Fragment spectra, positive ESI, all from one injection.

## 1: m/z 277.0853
1) 84.045/581 [C4H6NO+]
2) 125.071/285 [C6H9N2O+]
3) 130.050/277 [C5H8NO3+]
4) 138.055/217 [C7H8NO2+]
5) 139.058/330 [C8H11S+]
6) 167.081/190 [C8H11N2O2+]
7) 185.092/177 [C8H13N2O3+ (C2H4O2S lost)]
8) 195.076/241 [C9H11N2O3+ (CH6O2S lost)]
9) 213.087/1000 [C9H13N2O4+ (CH4OS lost)]
10) 213.122/421
Annotation: Ion formula C10H17N2O5S+; adduct and structure open. Likely class: Carboxylic acids and derivatives. (p = 0.99). Retention 2.9 min.

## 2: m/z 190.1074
1) 74.061/249 [C3H8NO+]
2) 98.060/338 [C5H8NO+ (C3H8O3 lost)]
3) 100.076/1000 [C5H10NO+ (C3H6O3 lost)]
4) 102.055/481 [C4H8NO2+ (C4H8O2 lost)]
5) 128.071/192 [C6H10NO2+ (C2H6O2 lost)]
6) 128.107/300 [C7H14NO+ (CH2O3 lost)]
7) 132.091/203
8) 146.081/989 [C6H12NO3+ (C2H4O lost)]
9) 161.083/243
10) 164.059/179
Annotation: Ion formula C8H16NO4+; adduct and structure open. (p = 1.00). Retention 2.9 min.

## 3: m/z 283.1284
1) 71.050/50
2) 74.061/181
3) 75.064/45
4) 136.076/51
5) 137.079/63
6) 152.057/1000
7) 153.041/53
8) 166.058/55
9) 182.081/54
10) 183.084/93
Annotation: Unassigned. Retention 3.2 min.

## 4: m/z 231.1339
1) 70.066/265 [C4H8N+]
2) 74.061/286 [C3H8NO+]
3) 84.045/128 [C4H6NO+]
4) 102.055/39 [C4H8NO2+]
5) 120.066/121
6) 128.071/23 [C6H10NO2+]
7) 130.086/1000 [C6H12NO2+]
8) 213.088/23
9) 213.123/33 [C10H17N2O3+ (H2O lost)]
10) 231.134/137 [precursor]
Annotation: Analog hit: H-thr-pro-oh | CC(O)C(N)C(=O)N1CCCC1C(=O)O | [M+H]+ | delta +14.0157 | +CH2. Likely C10H18N2O4, observed as [M+H]+. Probably one more CH2 (methylated form or homolog); the site is not known. The link is tentative. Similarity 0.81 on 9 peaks. Retention 3.0 min.

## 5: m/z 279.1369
1) 72.081/376 [C4H10N+]
2) 88.040/764 [C3H6NO2+]
3) 116.071/106 [C5H10NO2+]
4) 127.073/106
5) 144.066/412 [C6H10NO3+]
6) 163.042/138 [C6H11O3S+]
7) 180.069/1000 [C6H14NO3S+ (C5H9NO lost)]
8) 215.139/376 [C10H19N2O3+ (CH4OS lost)]
9) 219.057/576
10) 279.137/290 [precursor]
Annotation: Likely formula C11H22N2O4S ([M+H]+, ion C11H23N2O4S+). Likely class: Carboxylic acids and derivatives. (p = 0.96). Retention 3.1 min.

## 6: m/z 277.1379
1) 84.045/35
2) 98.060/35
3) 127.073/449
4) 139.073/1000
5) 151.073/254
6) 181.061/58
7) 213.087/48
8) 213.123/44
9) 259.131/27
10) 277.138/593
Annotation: Unknown. Retention 3.2 min.

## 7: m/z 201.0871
1) 70.066/64 [C4H8N+]
2) 72.081/196 [C4H10N+]
3) 84.045/1000 [C4H6NO+]
4) 86.097/47 [C5H12N+]
5) 90.055/637 [C3H8NO2+]
6) 130.086/77
7) 155.081/149 [C7H11N2O2+ (CH2O2 lost)]
8) 169.047/29
9) 184.097/249
10) 201.087/55 [precursor]
Annotation: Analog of Pyroglutamylvaline (CC(C)C(NC(=O)C1CCC(=O)N1)C(=O)O); mass difference -28.0313, -C2H4. Likely C8H12N2O4, observed as [M+H]+. The formula is firmer than the structure. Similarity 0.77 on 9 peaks. Retention 2.8 min.

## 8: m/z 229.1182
1) 70.066/53 [C4H8N+]
2) 72.081/1000 [C4H10N+]
3) 84.045/913 [C4H6NO+]
4) 118.086/469 [C5H12NO2+]
5) 138.091/116 [C8H12NO+ (C2H5NO3 lost)]
6) 155.118/69 [C8H15N2O+ (C2H2O3 lost)]
7) 183.059/100
8) 183.113/846 [C9H15N2O2+ (CH2O2 lost)]
9) 211.108/42 [C10H15N2O3+ (H2O lost)]
10) 229.118/125 [precursor]
Annotation: Ion formula C10H17N2O4+; adduct and structure open. Likely class: Carboxylic acids and derivatives. (p = 1.00). Retention 3.1 min.

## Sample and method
Acquired on: Q Exactive
Run type: medium control
Extract: methanol
Title: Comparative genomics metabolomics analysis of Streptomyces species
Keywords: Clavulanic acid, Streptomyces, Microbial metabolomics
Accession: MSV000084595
